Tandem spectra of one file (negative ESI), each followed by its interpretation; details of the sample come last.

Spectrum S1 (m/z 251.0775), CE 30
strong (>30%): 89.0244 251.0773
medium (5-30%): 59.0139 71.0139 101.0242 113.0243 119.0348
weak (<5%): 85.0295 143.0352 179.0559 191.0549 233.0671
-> Likely formula C9H16O8 ([M-H]-, ion C9H15O8-). (p = 0.97). RT 1.3 min.
Assigned peaks: 59.0139 C2H3O2- (loss of C7H12O6); 71.0139 C3H3O2- (loss of C6H12O6); 85.0295 C4H5O2- (loss of C5H10O6); 89.0244 C3H5O3- (loss of C6H10O5); 101.0242 C4H5O3- (loss of C5H10O5); 113.0243 C5H5O3- (loss of C4H10O5); 119.0348 C4H7O4- (loss of C5H8O4); 143.0352 C6H7O4- (loss of C3H8O4); 179.0559 C6H11O6- (loss of C3H4O2); 233.0671 C9H13O7- (loss of H2O); 251.0773 C9H15O8- precursor
Chance of each structure for C9H16O8 [M-H]-: CC(OC1OC(CO)C(O)C(O)C1O)C(=O)O (in silico) (0.15); none of these (0.85)

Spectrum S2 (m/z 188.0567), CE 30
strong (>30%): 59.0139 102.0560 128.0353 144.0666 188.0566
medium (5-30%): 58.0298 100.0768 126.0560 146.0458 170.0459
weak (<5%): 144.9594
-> Putatively N-acetyl-dl-glutamic acid (C7H11NO5, [M-H]-): CC(=O)NC(CCC(=O)O)C(=O)O. Compound class: Organic acids and derivatives / Carboxylic acids and derivatives. RT 1.3 min.
Assigned peaks: 58.0298 C2H4NO- (loss of C5H6O4); 59.0139 C2H3O2- acetate or sugar cross-ring ion; 100.0768 C5H10NO- (loss of C2O4); 102.0560 C4H8NO2- (loss of C3H2O3); 126.0560 C6H8NO2- (loss of CH2O3); 128.0353 C5H6NO3- (piece *CC(NC(C)=O)C(=O)O); 144.0666 C6H10NO3- (loss of CO2); 146.0458 C5H8NO4- (loss of C2H2O); 170.0459 C7H8NO4- (loss of H2O); 188.0566 C7H10NO5- precursor

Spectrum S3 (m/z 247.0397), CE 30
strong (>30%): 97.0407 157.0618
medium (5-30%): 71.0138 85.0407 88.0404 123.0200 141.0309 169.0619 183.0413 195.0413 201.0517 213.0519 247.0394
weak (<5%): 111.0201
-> Likely formula C8H12N2O5S ([M-H]-, ion C8H11N2O5S-). (p = 0.99). RT 1.3 min.
Assigned peaks: 71.0138 C3H3O2- (loss of C5H8N2O3S); 85.0407 C3H5N2O- (loss of C5H6O4S); 88.0404 C3H6NO2- (loss of C5H5NO3S); 97.0407 C4H5N2O- (loss of C4H6O4S); 111.0201 C4H3N2O2- (loss of C4H8O3S); 123.0200 C5H3N2O2- (loss of C3H8O3S); 141.0309 C5H5N2O3- (loss of C3H6O2S); 157.0618 C6H9N2O3- (loss of C2H2O2S); 169.0619 C7H9N2O3- (loss of CH2O2S); 183.0413 C7H7N2O4- (loss of CH4OS); 195.0413 C8H7N2O4- (loss of H4OS); 201.0517 C7H9N2O5- (loss of CH2S); 213.0519 C8H9N2O5- (loss of H2S); 247.0394 C8H11N2O5S- precursor
Chance of each structure for C8H12N2O5S [M-H]-: 2-(1,3-thiazolidine-4-carbonylamino)butanedioic acid, O=C(O)CC(NC(=O)C1CSCN1)C(=O)O (0.40); O=C(O)CCNC(=O)C1CSC(C(=O)O)N1 (in silico) (0.07); none of these (0.53)

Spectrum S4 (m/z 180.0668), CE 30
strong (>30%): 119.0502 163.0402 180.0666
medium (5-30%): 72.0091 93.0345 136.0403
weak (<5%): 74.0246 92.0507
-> [M-H]-, C9H11NO3, NC(Cc1ccc(O)cc1)C(=O)O, Tyrosine [level 2]. Belongs to Organic acids and derivatives > Carboxylic acids and derivatives. RT 1.3 min.
Assigned peaks: 72.0091 C2H2NO2- (loss of C7H8O); 74.0246 C2H4NO2- glycinate; 93.0345 C6H5O- (piece *c1ccc(O)cc1); 119.0502 C8H7O- (loss of CH3NO2); 163.0402 C9H7O3- (loss of NH3); 180.0666 C9H10NO3- precursor

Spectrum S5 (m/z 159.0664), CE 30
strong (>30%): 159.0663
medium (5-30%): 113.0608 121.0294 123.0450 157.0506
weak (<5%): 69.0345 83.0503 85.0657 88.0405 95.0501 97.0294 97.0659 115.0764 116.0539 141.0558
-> Composition C7H11O4-; not identified further. (p = 1.00). RT 1.3 min.
Assigned peaks: 69.0345 C4H5O- (loss of C3H6O3); 83.0503 C5H7O- (loss of C2H4O3); 85.0657 C5H9O- (loss of C2H2O3); 95.0501 C6H7O- (loss of CH2O2 + H2O); 97.0294 C5H5O2- (loss of C2H6O2); 97.0659 C6H9O- (loss of CH2O3); 113.0608 C6H9O2- (loss of CH2O2); 115.0764 C6H11O2- (loss of CO2); 123.0450 C7H7O2- (loss of 2 H2O); 141.0558 C7H9O3- (loss of H2O); 159.0663 C7H11O4- precursor

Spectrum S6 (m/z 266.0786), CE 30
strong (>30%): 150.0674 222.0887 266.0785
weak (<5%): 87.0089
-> Likely formula C11H13N3O5 ([M-H]-, ion C11H12N3O5-). Class: Carboxylic acids and derivatives. (p = 0.91). RT 1.3 min.
Assigned peaks: 87.0089 C3H3O3- (loss of C8H9N3O2); 150.0674 C7H8N3O- (loss of C4H4O4); 222.0887 C10H12N3O3- (loss of CO2); 266.0785 C11H12N3O5- precursor

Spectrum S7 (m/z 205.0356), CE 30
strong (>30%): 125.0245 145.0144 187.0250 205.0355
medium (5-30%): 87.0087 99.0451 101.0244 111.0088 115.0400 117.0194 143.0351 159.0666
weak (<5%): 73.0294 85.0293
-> Composition C7H9O7-; not identified further. Class: Carboxylic acids and derivatives. (p = 1.00). RT 1.3 min.
Assigned peaks: 73.0294 C3H5O2- (loss of C4H4O5); 85.0293 C4H5O2- (loss of C3H4O5); 87.0087 C3H3O3- (loss of C4H6O4); 99.0451 C5H7O2- (loss of C2H2O5); 101.0244 C4H5O3- (loss of C3H4O4); 111.0088 C5H3O3- (loss of C2H6O4); 115.0400 C5H7O3- (loss of C2H2O4); 117.0194 C4H5O4- (loss of C3H4O3); 125.0245 C6H5O3- (loss of CH4O4); 143.0351 C6H7O4- (loss of CH2O3); 145.0144 C5H5O5- (loss of C2H4O2); 187.0250 C7H7O6- (loss of H2O); 205.0355 C7H9O7- precursor

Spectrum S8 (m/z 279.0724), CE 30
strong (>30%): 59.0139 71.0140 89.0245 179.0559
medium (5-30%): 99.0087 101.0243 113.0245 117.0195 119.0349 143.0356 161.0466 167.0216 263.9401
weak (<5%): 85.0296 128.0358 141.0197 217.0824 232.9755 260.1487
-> Composition C10H15O9-; not identified further. (p = 0.99). RT 1.3 min.
Assigned peaks: 59.0139 C2H3O2-; 71.0140 C3H3O2-; 85.0296 C4H5O2- (loss of C6H10O7); 89.0245 C3H5O3- (loss of C7H10O6); 99.0087 C4H3O3- (loss of C6H12O6); 101.0243 C4H5O3- (loss of C6H10O6); 113.0245 C5H5O3- (loss of C5H10O6); 117.0195 C4H5O4- (loss of C6H10O5); 119.0349 C4H7O4- (loss of C6H8O5); 141.0197 C6H5O4- (loss of C4H10O5); 143.0356 C6H7O4- (loss of C4H8O5); 179.0559 C6H11O6- (loss of C4H4O3)

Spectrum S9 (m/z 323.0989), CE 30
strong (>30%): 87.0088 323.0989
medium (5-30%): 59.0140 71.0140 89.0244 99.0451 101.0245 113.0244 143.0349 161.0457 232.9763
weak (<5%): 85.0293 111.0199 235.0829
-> Likely formula C12H20O10 ([M-H]-, ion C12H19O10-). (p = 0.96). RT 1.3 min.
Assigned peaks: 59.0140 C2H3O2-; 71.0140 C3H3O2-; 85.0293 C4H5O2-; 87.0088 C3H3O3-; 89.0244 C3H5O3-; 99.0451 C5H7O2-; 101.0245 C4H5O3-; 113.0244 C5H5O3-; 143.0349 C6H7O4- (loss of C6H12O6); 161.0457 C6H9O5- (loss of C6H10O5); 235.0829 C9H15O7- (loss of C3H4O3); 323.0989 C12H19O10- precursor

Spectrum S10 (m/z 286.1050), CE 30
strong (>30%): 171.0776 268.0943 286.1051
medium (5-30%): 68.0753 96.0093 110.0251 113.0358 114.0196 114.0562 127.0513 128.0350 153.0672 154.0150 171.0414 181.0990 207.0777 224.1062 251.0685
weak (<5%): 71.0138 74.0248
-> Composition C11H16N3O6-; not identified further. (p = 1.00). RT 1.3 min.
Assigned peaks: 71.0138 C3H3O2-; 74.0248 C2H4NO2-; 96.0093 C4H2NO2- (loss of C7H14N2O4); 110.0251 C5H4NO2- (loss of C6H12N2O4); 113.0358 C4H5N2O2- (loss of C7H11NO4); 114.0196 C4H4NO3- (loss of C7H12N2O3); 114.0562 C5H8NO2- (loss of C6H8N2O4); 127.0513 C5H7N2O2- (loss of C6H9NO4); 128.0350 C5H6NO3- (loss of C6H10N2O3); 153.0672 C7H9N2O2- (loss of C4H7NO4); 154.0150 C6H4NO4- (loss of C5H12N2O2); 171.0414 C6H7N2O4- (loss of C5H9NO2); 171.0776 C7H11N2O3- (loss of C4H5NO3); 181.0990 C9H13N2O2- (loss of C2H3NO4); 207.0777 C10H11N2O3- (loss of CH5NO3); 268.0943 C11H14N3O5- (loss of H2O); 286.1051 C11H16N3O6- precursor

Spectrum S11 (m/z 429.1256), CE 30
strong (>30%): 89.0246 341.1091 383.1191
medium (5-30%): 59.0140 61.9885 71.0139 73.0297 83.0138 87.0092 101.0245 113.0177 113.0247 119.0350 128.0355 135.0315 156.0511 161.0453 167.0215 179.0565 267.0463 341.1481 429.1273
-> Composition C15H25O14-; not identified further. Class: Organooxygen compounds. (p = 0.98). RT 1.3 min.
Assigned peaks: 59.0140 C2H3O2-; 71.0139 C3H3O2-; 73.0297 C3H5O2-; 83.0138 C4H3O2-; 87.0092 C3H3O3-; 89.0246 C3H5O3-; 101.0245 C4H5O3-; 113.0247 C5H5O3-; 119.0350 C4H7O4-; 161.0453 C6H9O5-; 179.0565 C6H11O6-; 341.1091 C12H21O11- (loss of C3H4O3); 383.1191 C14H23O12- (loss of CH2O2); 429.1273 C15H25O14- precursor

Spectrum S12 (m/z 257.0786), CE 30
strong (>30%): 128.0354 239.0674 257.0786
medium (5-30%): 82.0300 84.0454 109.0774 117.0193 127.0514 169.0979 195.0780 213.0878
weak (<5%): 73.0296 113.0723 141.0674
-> Composition C10H13N2O6-; not identified further. Class: Carboxylic acids and derivatives. (p = 1.00). RT 1.3 min.
Assigned peaks: 73.0296 C3H5O2- (loss of C7H8N2O4); 82.0300 C4H4NO- (loss of C6H9NO5); 84.0454 C4H6NO- (loss of C6H7NO5); 109.0774 C6H9N2- (loss of C4H4O6); 113.0723 C5H9N2O- (loss of C5H4O5); 117.0193 C4H5O4- (loss of C6H8N2O2); 127.0514 C5H7N2O2- (loss of C5H6O4); 128.0354 C5H6NO3- (loss of C5H7NO3); 141.0674 C6H9N2O2- (loss of C4H4O4); 169.0979 C8H13N2O2- (loss of C2O4); 195.0780 C9H11N2O3- (loss of CH2O3); 213.0878 C9H13N2O4- (loss of CO2); 239.0674 C10H11N2O5- (loss of H2O); 257.0786 C10H13N2O6- precursor

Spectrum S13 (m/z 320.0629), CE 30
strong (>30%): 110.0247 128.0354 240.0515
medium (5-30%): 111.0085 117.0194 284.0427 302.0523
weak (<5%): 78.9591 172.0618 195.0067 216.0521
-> Likely formula C11H15NO10 ([M-H]-, ion C11H14NO10-). Class: Carboxylic acids and derivatives. (p = 0.98). RT 1.3 min.
Assigned peaks: 110.0247 C5H4NO2-; 111.0085 C5H3O3-; 117.0194 C4H5O4-; 128.0354 C5H6NO3- (loss of C6H8O7); 172.0618 C7H10NO4- (loss of C4H4O6); 216.0521 C8H10NO6- (loss of C3H4O4); 240.0515 C10H10NO6- (loss of CH4O4); 302.0523 C11H12NO9- (loss of H2O)
Chance of each structure for C11H15NO10 [M-H]-: O=C(O)CCC(NC(=O)CC(O)(CC(=O)O)C(=O)O)C(=O)O (0.47); O=C(O)CCC(NC(=O)C(O)(CC(=O)O)CC(=O)O)C(=O)O (0.30); none of these (0.23)

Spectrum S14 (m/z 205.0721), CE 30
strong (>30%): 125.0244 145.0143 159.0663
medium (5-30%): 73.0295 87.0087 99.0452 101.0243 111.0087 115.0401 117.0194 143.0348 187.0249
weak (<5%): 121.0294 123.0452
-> Composition C8H13O6-; not identified further. (p = 1.00). RT 1.4 min.
Assigned peaks: 73.0295 C3H5O2- (loss of C5H8O4); 87.0087 C3H3O3- (loss of C5H10O3); 99.0452 C5H7O2- (loss of C3H6O4); 101.0243 C4H5O3- (loss of C4H8O3); 111.0087 C5H3O3- (loss of C3H10O3); 115.0401 C5H7O3- (loss of C3H6O3); 117.0194 C4H5O4- (loss of C4H8O2); 121.0294 C7H5O2- (loss of CH8O4); 123.0452 C7H7O2- (loss of CH6O4); 125.0244 C6H5O3- (loss of C2H8O3); 143.0348 C6H7O4- (loss of C2H6O2); 145.0143 C5H5O5- (loss of C3H8O); 159.0663 C7H11O4- (loss of CH2O2)

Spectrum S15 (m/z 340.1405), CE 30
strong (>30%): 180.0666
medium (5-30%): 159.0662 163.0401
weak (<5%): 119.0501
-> Composition C16H22NO7-; not identified further. Class: Carboxylic acids and derivatives. (p = 0.99). RT 1.4 min.
Assigned peaks: 119.0501 C8H7O-; 159.0662 C7H11O4- (loss of C9H11NO3); 163.0401 C9H7O3- (loss of C7H15NO4); 180.0666 C9H10NO3- (loss of C7H12O4)

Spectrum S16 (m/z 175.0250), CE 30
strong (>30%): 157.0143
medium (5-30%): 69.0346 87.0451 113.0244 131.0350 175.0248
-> Neutral formula C6H8O6 ([M-H]-); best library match Tricarballylic acid, SMILES O=C(O)CC(CC(=O)O)C(=O)O. Class: Organic acids and derivatives > Carboxylic acids and derivatives. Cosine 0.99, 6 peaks. RT 1.4 min.
Assigned peaks: 69.0346 C4H5O- (loss of C2H2O5); 87.0451 C4H7O2- (loss of C2O4); 113.0244 C5H5O3- (loss of CH2O3); 131.0350 C5H7O4- (loss of CO2); 157.0143 C6H5O5- (loss of H2O); 175.0248 C6H7O6- precursor

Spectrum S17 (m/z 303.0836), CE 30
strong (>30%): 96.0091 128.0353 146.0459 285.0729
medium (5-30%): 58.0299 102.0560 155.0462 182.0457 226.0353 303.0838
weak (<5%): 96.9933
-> Neutral formula C11H16N2O8 ([M-H]-); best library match spaglumic acid, SMILES CC(=O)NC(CC(=O)O)C(=O)NC(CCC(=O)O)C(=O)O. Class: Carboxylic acids and derivatives. RT 1.4 min.
Assigned peaks: 58.0299 C2H4NO-; 96.0091 C4H2NO2-; 96.9933 C4HO3-; 102.0560 C4H8NO2-; 128.0353 C5H6NO3- (piece *C(CC(=O)O)NC(C)=O); 146.0459 C5H8NO4- (piece *NC(CCC(=O)O)C(=O)O); 155.0462 C6H7N2O3- (loss of C5H8O5); 182.0457 C8H8NO4- (loss of C3H7NO4); 226.0353 C9H8NO6- (loss of C2H7NO2); 285.0729 C11H13N2O7- (loss of H2O); 303.0838 C11H15N2O8- precursor

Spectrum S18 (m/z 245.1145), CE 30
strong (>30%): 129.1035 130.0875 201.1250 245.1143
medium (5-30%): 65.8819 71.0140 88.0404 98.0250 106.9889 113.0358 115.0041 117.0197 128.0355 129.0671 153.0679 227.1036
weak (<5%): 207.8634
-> Composition C10H17N2O5-; not identified further. Class: Carboxylic acids and derivatives. (p = 1.00). RT 1.4 min.
Assigned peaks: 71.0140 C3H3O2- (loss of C7H14N2O3); 88.0404 C3H6NO2- (loss of C7H11NO3); 98.0250 C4H4NO2- (loss of C6H13NO3); 113.0358 C4H5N2O2- (loss of C6H12O3); 115.0041 C4H3O4- (loss of C6H14N2O); 117.0197 C4H5O4- (loss of C6H12N2O); 128.0355 C5H6NO3- (loss of C5H11NO2); 129.0671 C5H9N2O2- (loss of C5H8O3); 129.1035 C6H13N2O- (loss of C4H4O4); 130.0875 C6H12NO2- (loss of C4H5NO3); 201.1250 C9H17N2O3- (loss of CO2); 227.1036 C10H15N2O4- (loss of H2O); 245.1143 C10H17N2O5- precursor

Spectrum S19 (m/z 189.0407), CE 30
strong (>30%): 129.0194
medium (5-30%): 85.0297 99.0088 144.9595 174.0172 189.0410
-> Composition C7H9O6-; not identified further. (p = 1.00). RT 1.4 min.
Assigned peaks: 85.0297 C4H5O2- (loss of C3H4O4); 99.0088 C4H3O3- (loss of C3H6O3); 129.0194 C5H5O4- (loss of C2H4O2); 174.0172 C6H6O6-•; 189.0410 C7H9O6- precursor

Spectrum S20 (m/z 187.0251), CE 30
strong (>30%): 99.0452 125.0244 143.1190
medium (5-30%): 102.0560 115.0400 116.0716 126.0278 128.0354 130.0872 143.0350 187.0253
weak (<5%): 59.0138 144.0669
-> Likely formula C7H8O6 ([M-H]-, ion C7H7O6-). (p = 0.95). RT 1.4 min.
Assigned peaks: 59.0138 C2H3O2- (loss of C5H4O4); 99.0452 C5H7O2- (loss of C2O4); 115.0400 C5H7O3- (loss of C2O3); 125.0244 C6H5O3- (loss of CH2O3); 143.0350 C6H7O4- (loss of CO2); 187.0253 C7H7O6- precursor

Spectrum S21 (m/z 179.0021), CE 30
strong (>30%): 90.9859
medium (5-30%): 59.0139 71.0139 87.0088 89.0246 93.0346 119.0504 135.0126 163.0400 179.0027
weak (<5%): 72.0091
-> Likely formula C5H8O5S ([M-H]-, ion C5H7O5S-). (p = 0.99). RT 1.4 min.
Assigned peaks: 59.0139 C2H3O2- (loss of C3H4O3S); 71.0139 C3H3O2- (loss of C2H4O3S); 87.0088 C3H3O3- (loss of C2H4O2S); 89.0246 C3H5O3- (loss of C2H2O2S); 90.9859 C2H3O2S- (loss of C3H4O3); 135.0126 C4H7O3S- (loss of CO2); 179.0027 C5H7O5S- precursor
Chance of each structure for C5H8O5S [M-H]-: 3-(carboxymethylsulfanyl)-2-hydroxypropanoic acid, O=C(O)CSCC(O)C(=O)O (0.44); O=C(O)CSC(CO)C(=O)O (in silico) (0.04); S-(2-hydroxyacetyl) 2,3-dihydroxypropanethioate, O=C(CO)SC(=O)C(O)CO (0.03); none of these (0.49)

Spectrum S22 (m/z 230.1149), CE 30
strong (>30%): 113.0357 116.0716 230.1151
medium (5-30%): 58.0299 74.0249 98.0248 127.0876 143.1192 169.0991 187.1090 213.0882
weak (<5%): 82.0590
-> Composition C9H16N3O4-; not identified further. Class: Carboxylic acids and derivatives. (p = 1.00). RT 1.4 min.
Assigned peaks: 58.0299 C2H4NO- (loss of C7H12N2O3); 74.0249 C2H4NO2- (loss of C7H12N2O2); 98.0248 C4H4NO2- (loss of C5H12N2O2); 113.0357 C4H5N2O2- (loss of C5H11NO2); 116.0716 C5H10NO2- (loss of C4H6N2O2); 127.0876 C6H11N2O- (loss of C3H5NO3); 143.1192 C7H15N2O- (loss of C2HNO3); 169.0991 C8H13N2O2- (loss of CH3NO2); 187.1090 C8H15N2O3- (loss of HNCO); 213.0882 C9H13N2O4- (loss of NH3); 230.1151 C9H16N3O4- precursor

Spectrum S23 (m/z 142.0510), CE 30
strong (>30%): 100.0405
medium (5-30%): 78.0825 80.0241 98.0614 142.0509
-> Likely formula C6H9NO3 ([M-H]-, ion C6H8NO3-). (p = 0.91). RT 1.5 min.
Assigned peaks: 98.0614 C5H8NO- (loss of CO2); 100.0405 C4H6NO2- (loss of C2H2O); 142.0509 C6H8NO3- precursor
Chance of each structure for C6H9NO3 [M-H]-: 1-acetylazetidine-2-carboxylic acid, CC(=O)N1CCC1C(=O)O (0.21); CC1C(=O)CC1(N)C(=O)O (in silico) (0.03); none of these (0.76)

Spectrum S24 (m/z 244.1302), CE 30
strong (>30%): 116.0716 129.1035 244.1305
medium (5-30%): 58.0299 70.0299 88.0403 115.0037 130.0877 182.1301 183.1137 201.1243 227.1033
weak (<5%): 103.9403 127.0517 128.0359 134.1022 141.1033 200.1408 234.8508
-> Composition C10H18N3O4-; not identified further. Class: Carboxylic acids and derivatives. (p = 1.00). RT 1.5 min.
Assigned peaks: 58.0299 C2H4NO- (loss of C8H14N2O3); 70.0299 C3H4NO- (loss of C7H14N2O3); 88.0403 C3H6NO2- (loss of C7H12N2O2); 115.0037 C4H3O4- (loss of C6H15N3); 116.0716 C5H10NO2- (loss of C5H8N2O2); 127.0517 C5H7N2O2- (loss of C5H11NO2); 128.0359 C5H6NO3- (loss of C5H12N2O); 129.1035 C6H13N2O- (loss of C4H5NO3); 130.0877 C6H12NO2- (loss of C4H6N2O2); 141.1033 C7H13N2O- (loss of C3H5NO3); 182.1301 C9H16N3O- (loss of CH2O3); 183.1137 C9H15N2O2- (loss of CH3NO2); 200.1408 C9H18N3O2- (loss of CO2); 201.1243 C9H17N2O3- (loss of HNCO); 227.1033 C10H15N2O4- (loss of NH3); 244.1305 C10H18N3O4- precursor

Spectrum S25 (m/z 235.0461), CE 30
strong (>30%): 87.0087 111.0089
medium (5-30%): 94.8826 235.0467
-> Composition C8H11O8-; not identified further. Class: Carboxylic acids and derivatives. (p = 0.97). RT 1.5 min.
Assigned peaks: 87.0087 C3H3O3- (loss of C5H8O5); 111.0089 C5H3O3- (loss of C3H8O5); 235.0467 C8H11O8- precursor

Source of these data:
MS platform: Thermo Scientific Q Exactive Plus
